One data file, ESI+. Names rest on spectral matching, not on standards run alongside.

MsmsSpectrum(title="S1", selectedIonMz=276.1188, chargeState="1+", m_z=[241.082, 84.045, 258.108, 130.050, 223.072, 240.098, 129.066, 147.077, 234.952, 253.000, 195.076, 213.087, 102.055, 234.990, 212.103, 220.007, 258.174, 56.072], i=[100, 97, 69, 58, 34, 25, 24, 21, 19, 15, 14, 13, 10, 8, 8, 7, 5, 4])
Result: Composition C10H18N3O6+; not identified further. Likely class: Carboxylic acids and derivatives. (p = 1.00). Elutes at 3.1 min.
Annotated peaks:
- 258.108 = C10H16N3O5+ loss of H2O
- 241.082 = C10H13N2O5+ loss of H2O + NH3
- 240.098 = C10H14N3O4+ loss of 2 H2O
- 223.072 = C10H11N2O4+ loss of 2 H2O + NH3
- 213.087 = C9H13N2O4+ loss of CH5NO2
- 212.103 = C9H14N3O3+ loss of CH2O2 + H2O
- 195.076 = C9H11N2O3+ loss of CH7NO3
- 147.077 = C5H11N2O3+
- 130.050 = C5H8NO3+
- 129.066 = C5H9N2O2+
- 102.055 = C4H8NO2+
- 84.045 = C4H6NO+

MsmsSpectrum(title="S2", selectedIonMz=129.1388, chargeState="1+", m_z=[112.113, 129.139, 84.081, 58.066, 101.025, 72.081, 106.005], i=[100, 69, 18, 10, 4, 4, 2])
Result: Ion C7H17N2+, likely [M+H]+ of C7H16N2; structure open. Likely class: Organonitrogen compounds. (p = 0.92). Elutes at 2.8 min.
Annotated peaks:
- 129.139 = C7H17N2+ (precursor)
- 112.113 = C7H14N+ loss of NH3
- 84.081 = C5H10N+ loss of C2H7N
- 58.066 = C3H8N+ loss of C4H9N
Ranked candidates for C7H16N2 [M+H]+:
- 23% 3-pyrrolidin-1-ylpropan-1-amine, NCCCN1CCCC1
- 77% other

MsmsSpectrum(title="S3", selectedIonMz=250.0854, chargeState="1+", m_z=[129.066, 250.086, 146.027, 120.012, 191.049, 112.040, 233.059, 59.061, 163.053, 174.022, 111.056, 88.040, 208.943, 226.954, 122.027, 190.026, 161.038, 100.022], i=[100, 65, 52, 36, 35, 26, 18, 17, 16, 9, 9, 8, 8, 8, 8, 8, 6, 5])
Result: Ion C8H16N3O4S+, likely [M+H]+ of C8H15N3O4S; structure open. Likely class: Carboxylic acids and derivatives. (p = 0.95). Elutes at 3.2 min.
Annotated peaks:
- 250.086 = C8H16N3O4S+ (precursor)
- 233.059 = C8H13N2O4S+ loss of NH3
- 191.049 = C6H11N2O3S+ loss of C2H5NO
- 174.022 = C6H8NO3S+ loss of C2H8N2O
- 163.053 = C5H11N2O2S+ loss of C3H5NO2
- 161.038 = C5H9N2O2S+ loss of C3H7NO2
- 146.027 = C5H8NO2S+
- 129.066 = C5H9N2O2+
- 122.027 = C3H8NO2S+
- 120.012 = C3H6NO2S+
- 112.040 = C5H6NO2+
- 111.056 = C5H7N2O+
- 100.022 = C4H6NS+
- 88.040 = C3H6NO2+
- 59.061 = C2H7N2+
Ranked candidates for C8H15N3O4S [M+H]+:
- 19% CC(N)=NC(CSCC(N)C(=O)O)C(=O)O (in silico)
- 81% other

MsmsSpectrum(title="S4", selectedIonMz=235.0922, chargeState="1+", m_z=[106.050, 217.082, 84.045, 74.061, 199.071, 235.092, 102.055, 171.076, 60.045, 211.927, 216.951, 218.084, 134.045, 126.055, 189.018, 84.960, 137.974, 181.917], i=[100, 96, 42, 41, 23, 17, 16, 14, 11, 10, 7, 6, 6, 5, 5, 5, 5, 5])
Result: Ion C8H15N2O6+, likely [M+H]+ of C8H14N2O6; structure open. (p = 0.99). Elutes at 3.1 min.
Annotated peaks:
- 235.092 = C8H15N2O6+ (precursor)
- 217.082 = C8H13N2O5+ loss of H2O
- 199.071 = C8H11N2O4+ loss of 2 H2O
- 171.076 = C7H11N2O3+ loss of CH2O2 + H2O
- 134.045 = C4H8NO4+
- 126.055 = C6H8NO2+
- 106.050 = C3H8NO3+
- 102.055 = C4H8NO2+
- 84.045 = C4H6NO+
- 74.061 = C3H8NO+
- 60.045 = C2H6NO+
Ranked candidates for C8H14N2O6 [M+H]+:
- 28% H-glu-ser-oh, NC(CCC(=O)O)C(=O)NC(CO)C(=O)O
- 6% NC(CCC(=O)NC(CO)C(=O)O)C(=O)O
- 66% other

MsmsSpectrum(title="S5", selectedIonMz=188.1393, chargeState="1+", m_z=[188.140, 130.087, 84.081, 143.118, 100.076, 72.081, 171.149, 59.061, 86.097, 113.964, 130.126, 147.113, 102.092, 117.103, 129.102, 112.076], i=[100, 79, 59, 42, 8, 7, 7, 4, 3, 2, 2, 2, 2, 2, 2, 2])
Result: [M+H]+ of NIL (C8H17N3O2); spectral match. CC(N)=NCCCCC(N)C(=O)O Stereochemistry is not determined. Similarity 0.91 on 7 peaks. Elutes at 2.8 min.
Annotated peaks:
- 188.140 = C8H18N3O2+ (precursor)
- 147.113 = C6H15N2O2+ loss of C2H3N
- 143.118 = C7H15N2O+ loss of CH3NO
- 130.087 = C6H12NO2+ from *CCCCC(N)C(=O)O
- 112.076 = C6H10NO+ loss of C2H8N2O
- 102.092 = C5H12NO+ loss of C3H6N2O
- 86.097 = C5H12N+
- 84.081 = C5H10N+
- 59.061 = C2H7N2+

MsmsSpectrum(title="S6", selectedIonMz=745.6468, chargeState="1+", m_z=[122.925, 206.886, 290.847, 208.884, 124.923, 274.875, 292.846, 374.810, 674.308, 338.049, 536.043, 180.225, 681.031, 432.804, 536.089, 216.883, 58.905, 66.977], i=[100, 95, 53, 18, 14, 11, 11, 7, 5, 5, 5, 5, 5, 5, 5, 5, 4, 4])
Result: Not annotated. Elutes at 2.8 min.

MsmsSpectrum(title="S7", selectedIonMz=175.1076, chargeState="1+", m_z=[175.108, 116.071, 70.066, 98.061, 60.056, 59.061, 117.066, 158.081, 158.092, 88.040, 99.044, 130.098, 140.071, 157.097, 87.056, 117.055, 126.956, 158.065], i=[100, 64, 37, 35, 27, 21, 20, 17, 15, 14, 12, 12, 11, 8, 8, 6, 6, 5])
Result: Ion C7H15N2O3+, likely [M+H]+ of C7H14N2O3; structure open. (p = 0.94). Elutes at 3.1 min.
Annotated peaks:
- 175.108 = C7H15N2O3+ (precursor)
- 158.081 = C7H12NO3+ loss of NH3
- 157.097 = C7H13N2O2+ loss of H2O
- 140.071 = C7H10NO2+ loss of H2O + NH3
- 117.066 = C4H9N2O2+ loss of C3H6O
- 117.055 = C5H9O3+ loss of C2H6N2
- 116.071 = C5H10NO2+ loss of C2H5NO
- 99.044 = C5H7O2+ loss of C2H8N2O
- 98.061 = C5H8NO+ loss of C2H7NO2
- 88.040 = C3H6NO2+ loss of C4H9NO
- 87.056 = C3H7N2O+ loss of C4H8O2
- 70.066 = C4H8N+
- 59.061 = C2H7N2+

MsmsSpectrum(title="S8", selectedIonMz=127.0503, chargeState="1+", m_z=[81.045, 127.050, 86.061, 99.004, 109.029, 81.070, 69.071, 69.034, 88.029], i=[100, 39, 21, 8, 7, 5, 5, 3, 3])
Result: Ion C5H7N2O2+, likely [M+H]+ of C5H6N2O2; structure open. (p = 0.94). Elutes at 3.2 min.
Annotated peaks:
- 127.050 = C5H7N2O2+ (precursor)
- 81.045 = C4H5N2+ loss of CH2O2
Ranked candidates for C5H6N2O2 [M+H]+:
- 16% 4-imidazoleacetic acid, O=C(O)Cc1cnc[nH]1
- 3% 1-Imidazoleacetic acid, O=C(O)Cn1ccnc1
- 81% other

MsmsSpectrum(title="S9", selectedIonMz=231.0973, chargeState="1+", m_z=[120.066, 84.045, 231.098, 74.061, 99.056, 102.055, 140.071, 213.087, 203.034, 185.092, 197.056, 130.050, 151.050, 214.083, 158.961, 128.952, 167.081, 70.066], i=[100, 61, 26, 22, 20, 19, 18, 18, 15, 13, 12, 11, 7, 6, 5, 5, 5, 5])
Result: Composition C9H15N2O5+; not identified further. (p = 1.00). Elutes at 3.1 min.
Annotated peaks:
- 231.098 = C9H15N2O5+ (precursor)
- 197.056 = C8H9N2O4+ loss of CH6O
- 185.092 = C8H13N2O3+ loss of CH2O2
- 167.081 = C8H11N2O2+ loss of CH2O2 + H2O
- 151.050 = C7H7N2O2+ loss of C2H8O3
- 140.071 = C7H10NO2+ loss of C2H5NO3
- 130.050 = C5H8NO3+
- 120.066 = C4H10NO3+
- 102.055 = C4H8NO2+
- 99.056 = C4H7N2O+
- 84.045 = C4H6NO+
- 74.061 = C3H8NO+
- 70.066 = C4H8N+

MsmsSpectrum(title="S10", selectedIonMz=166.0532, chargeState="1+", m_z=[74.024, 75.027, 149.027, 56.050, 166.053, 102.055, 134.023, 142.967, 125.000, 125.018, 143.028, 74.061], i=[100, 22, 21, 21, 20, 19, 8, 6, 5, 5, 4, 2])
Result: [M+H]+, C5H11NO3S, CS(=O)CCC(N)C(=O)O, Methionine sulfoxide [level 2] Regioisomers cannot be ruled out by MS2. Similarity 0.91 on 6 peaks. Elutes at 3.2 min.
Annotated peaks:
- 166.053 = C5H12NO3S+ (precursor)
- 149.027 = C5H9O3S+ loss of NH3
- 102.055 = C4H8NO2+ from *CCC(N)C(=O)O
- 74.061 = C3H8NO+ loss of C2H4O2S
- 74.024 = C2H4NO2+ loss of C3H8OS
- 56.050 = C3H6N+

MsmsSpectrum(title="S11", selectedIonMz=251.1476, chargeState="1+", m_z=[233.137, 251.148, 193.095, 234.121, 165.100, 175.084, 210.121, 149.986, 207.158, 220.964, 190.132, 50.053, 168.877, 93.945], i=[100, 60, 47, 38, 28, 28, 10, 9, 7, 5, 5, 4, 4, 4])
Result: Ion C10H20N4NaO2+, likely [M+Na]+ of C10H20N4O2; structure open. (p = 0.93). Elutes at 3.0 min.
Annotated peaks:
- 251.148 = C10H20N4NaO2+ (precursor)
- 234.121 = C10H17N3NaO2+ loss of NH3
- 233.137 = C10H18N4NaO+ loss of H2O
- 210.121 = C8H17N3NaO2+ loss of C2H3N
- 207.158 = C9H20N4Na+ loss of CO2
- 193.095 = C8H14N2NaO2+ loss of C2H6N2
- 190.132 = C9H17N3Na+ loss of CH3NO2
- 175.084 = C8H12N2NaO+ loss of C2H8N2O
- 165.100 = C7H14N2NaO+ loss of C3H6N2O

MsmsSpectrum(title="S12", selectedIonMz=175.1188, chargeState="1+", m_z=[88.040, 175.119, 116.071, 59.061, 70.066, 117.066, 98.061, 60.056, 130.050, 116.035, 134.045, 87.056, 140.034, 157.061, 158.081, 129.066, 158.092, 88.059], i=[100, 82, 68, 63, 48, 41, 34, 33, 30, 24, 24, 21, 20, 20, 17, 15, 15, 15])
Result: Composition C6H15N4O2+; not identified further. Possibly formed in the source. (p = 1.00). Elutes at 3.1 min.
Annotated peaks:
- 175.119 = C6H15N4O2+ (precursor)
- 158.092 = C6H12N3O2+ loss of NH3
- 129.066 = C5H9N2O2+ loss of CH6N2
- 117.066 = C4H9N2O2+ loss of C2H6N2
- 116.071 = C5H10NO2+ loss of CH5N3
- 98.061 = C5H8NO+ loss of CH7N3O
- 88.040 = C3H6NO2+ loss of C3H9N3
- 87.056 = C3H7N2O+ loss of C3H8N2O
- 70.066 = C4H8N+
- 59.061 = C2H7N2+

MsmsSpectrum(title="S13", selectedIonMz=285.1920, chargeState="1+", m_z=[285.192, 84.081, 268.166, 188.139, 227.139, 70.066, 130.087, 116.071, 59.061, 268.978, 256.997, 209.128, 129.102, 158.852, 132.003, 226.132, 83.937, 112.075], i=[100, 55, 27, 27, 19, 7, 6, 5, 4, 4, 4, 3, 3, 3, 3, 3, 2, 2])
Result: Ion C13H25N4O3+, likely [M+H]+ of C13H24N4O3; structure open. (p = 0.99). Elutes at 3.1 min.
Annotated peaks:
- 285.192 = C13H25N4O3+ (precursor)
- 268.166 = C13H22N3O3+ loss of NH3
- 227.139 = C11H19N2O3+ loss of C2H6N2
- 209.128 = C11H17N2O2+ loss of C2H8N2O
- 188.139 = C8H18N3O2+ loss of C5H7NO
- 130.087 = C6H12NO2+
- 129.102 = C6H13N2O+
- 116.071 = C5H10NO2+
- 84.081 = C5H10N+
- 70.066 = C4H8N+
- 59.061 = C2H7N2+
Ranked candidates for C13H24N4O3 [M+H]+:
- 16% CC(=N)NCCCCC(N)C(=O)N1CCCC1C(=O)O (in silico)
- 84% other

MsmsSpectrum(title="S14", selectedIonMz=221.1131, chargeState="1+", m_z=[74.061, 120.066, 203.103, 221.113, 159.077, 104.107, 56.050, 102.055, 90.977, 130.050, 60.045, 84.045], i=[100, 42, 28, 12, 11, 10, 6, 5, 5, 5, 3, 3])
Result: Ion C8H17N2O5+, likely [M+H]+ of C8H16N2O5; structure open. (p = 0.97). Elutes at 3.1 min.
Annotated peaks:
- 221.113 = C8H17N2O5+ (precursor)
- 203.103 = C8H15N2O4+ loss of H2O
- 159.077 = C6H11N2O3+ loss of C2H6O2
- 130.050 = C5H8NO3+ loss of C3H9NO2
- 120.066 = C4H10NO3+
- 104.107 = C5H14NO+
- 102.055 = C4H8NO2+
- 74.061 = C3H8NO+
- 56.050 = C3H6N+
Ranked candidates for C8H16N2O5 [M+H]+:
- 61% threonyl-threonine, CC(O)C(N)C(=O)NC(C(=O)O)C(C)O
- 3% CC(O)C(N)C(=O)OC(C)C(N)C(=O)O
- 36% other

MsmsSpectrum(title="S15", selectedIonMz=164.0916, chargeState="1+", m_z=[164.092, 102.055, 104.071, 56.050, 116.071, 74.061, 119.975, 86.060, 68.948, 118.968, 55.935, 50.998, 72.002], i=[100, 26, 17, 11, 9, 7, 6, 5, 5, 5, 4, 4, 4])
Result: Ion C6H14NO4+, likely [M+H]+ of C6H13NO4; structure open. (p = 0.92). Elutes at 3.0 min.
Annotated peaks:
- 164.092 = C6H14NO4+ (precursor)
- 116.071 = C5H10NO2+ loss of CH4O2
- 104.071 = C4H10NO2+ loss of C2H4O2
- 102.055 = C4H8NO2+ loss of C2H6O2
- 86.060 = C4H8NO+ loss of C2H6O3
- 74.061 = C3H8NO+ loss of C3H6O3
- 56.050 = C3H6N+
Ranked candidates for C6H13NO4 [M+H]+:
- 10% 3-(2,3-dihydroxypropylamino)propanoic acid, O=C(O)CCNCC(O)CO
- 90% other

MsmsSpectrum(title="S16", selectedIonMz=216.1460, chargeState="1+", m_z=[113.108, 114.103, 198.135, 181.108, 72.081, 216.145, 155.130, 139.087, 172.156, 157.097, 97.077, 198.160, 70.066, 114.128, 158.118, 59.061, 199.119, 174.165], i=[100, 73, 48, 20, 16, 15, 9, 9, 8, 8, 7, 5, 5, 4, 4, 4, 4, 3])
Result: Ion C8H18N5O2+, likely [M+H]+ of C8H17N5O2; structure open. (p = 0.94). Elutes at 2.9 min.
Annotated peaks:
- 216.145 = C8H18N5O2+ (precursor)
- 198.135 = C8H16N5O+ loss of H2O
- 181.108 = C8H13N4O+ loss of H2O + NH3
- 172.156 = C7H18N5+ loss of CO2
- 157.097 = C7H13N2O2+ loss of CH5N3
- 155.130 = C7H15N4+ loss of CH3NO2
- 139.087 = C7H11N2O+ loss of CH7N3O
- 114.103 = C5H12N3+
- 113.108 = C6H13N2+
- 97.077 = C5H9N2+
- 72.081 = C4H10N+
- 70.066 = C4H8N+

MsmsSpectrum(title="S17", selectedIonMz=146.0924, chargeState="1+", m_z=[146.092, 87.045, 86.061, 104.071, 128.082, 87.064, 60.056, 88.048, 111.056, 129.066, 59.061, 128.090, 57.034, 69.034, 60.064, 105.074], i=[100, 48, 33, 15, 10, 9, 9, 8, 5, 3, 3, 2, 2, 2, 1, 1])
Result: [M+H]+, C5H11N3O2, N=C(N)NCCCC(=O)O, 4-guanidinobutanoic acid [level 2]. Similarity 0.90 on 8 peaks. Elutes at 3.2 min.
Annotated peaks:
- 146.092 = C5H12N3O2+ (precursor)
- 129.066 = C5H9N2O2+ loss of NH3
- 128.082 = C5H10N3O+ loss of H2O
- 111.056 = C5H7N2O+ loss of H2O + NH3
- 104.071 = C4H10NO2+ loss of CH2N2
- 87.045 = C4H7O2+ from *CCCC(=O)O
- 86.061 = C4H8NO+ loss of CH4N2O
- 69.034 = C4H5O+ loss of CH7N3O

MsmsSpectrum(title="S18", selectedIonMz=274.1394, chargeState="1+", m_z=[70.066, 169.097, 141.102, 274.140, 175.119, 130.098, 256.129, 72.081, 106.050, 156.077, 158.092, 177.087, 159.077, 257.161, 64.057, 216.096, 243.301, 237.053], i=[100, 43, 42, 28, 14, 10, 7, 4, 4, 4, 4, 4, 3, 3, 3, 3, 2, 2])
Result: Ion C11H20N3O5+, likely [M+H]+ of C11H19N3O5; structure open. Likely class: Polypeptides. (p = 0.95). Elutes at 3.2 min.
Annotated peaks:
- 274.140 = C11H20N3O5+ (precursor)
- 256.129 = C11H18N3O4+ loss of H2O
- 169.097 = C8H13N2O2+
- 141.102 = C7H13N2O+
- 130.098 = C5H12N3O+
- 106.050 = C3H8NO3+
- 72.081 = C4H10N+
- 70.066 = C4H8N+
Ranked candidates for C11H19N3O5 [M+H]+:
- 16% Pro-Ala-Ser, CC(NC(=O)C1CCCN1)C(=O)NC(CO)C(=O)O
- 5% Ala-Pro-Ser, CC(N)C(=O)N1CCCC1C(=O)NC(CO)C(=O)O
- 79% other

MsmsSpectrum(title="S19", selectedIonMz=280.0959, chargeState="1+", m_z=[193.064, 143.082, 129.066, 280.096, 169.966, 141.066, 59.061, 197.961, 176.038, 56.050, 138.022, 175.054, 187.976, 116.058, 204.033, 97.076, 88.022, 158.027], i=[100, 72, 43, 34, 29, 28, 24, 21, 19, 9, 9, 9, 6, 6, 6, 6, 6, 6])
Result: Ion C9H18N3O5S+, likely [M+H]+ of C9H17N3O5S; structure open. Likely class: Carboxylic acids and derivatives. (p = 0.94). Elutes at 3.1 min.
Annotated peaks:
- 280.096 = C9H18N3O5S+ (precursor)
- 204.033 = C7H10NO4S+ loss of C2H8N2O
- 193.064 = C6H13N2O3S+ loss of C3H5NO2
- 176.038 = C6H10NO3S+
- 175.054 = C6H11N2O2S+
- 158.027 = C6H8NO2S+
- 143.082 = C6H11N2O2+
- 141.066 = C6H9N2O2+
- 138.022 = C3H8NO3S+
- 129.066 = C5H9N2O2+
- 97.076 = C5H9N2+
- 88.022 = C3H6NS+
- 59.061 = C2H7N2+
- 56.050 = C3H6N+

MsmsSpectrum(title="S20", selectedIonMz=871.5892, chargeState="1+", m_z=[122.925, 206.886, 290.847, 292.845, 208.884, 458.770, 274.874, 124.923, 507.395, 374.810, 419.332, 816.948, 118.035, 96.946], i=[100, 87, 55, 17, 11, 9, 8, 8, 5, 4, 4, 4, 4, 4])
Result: Not annotated. Elutes at 2.9 min.

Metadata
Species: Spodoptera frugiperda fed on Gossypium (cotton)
MS platform: Q Exactive
Preparation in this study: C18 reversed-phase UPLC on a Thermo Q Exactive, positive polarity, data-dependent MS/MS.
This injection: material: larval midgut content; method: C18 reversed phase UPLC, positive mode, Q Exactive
Data set: Massive Cotton pos gutcontent faeces
MassIVE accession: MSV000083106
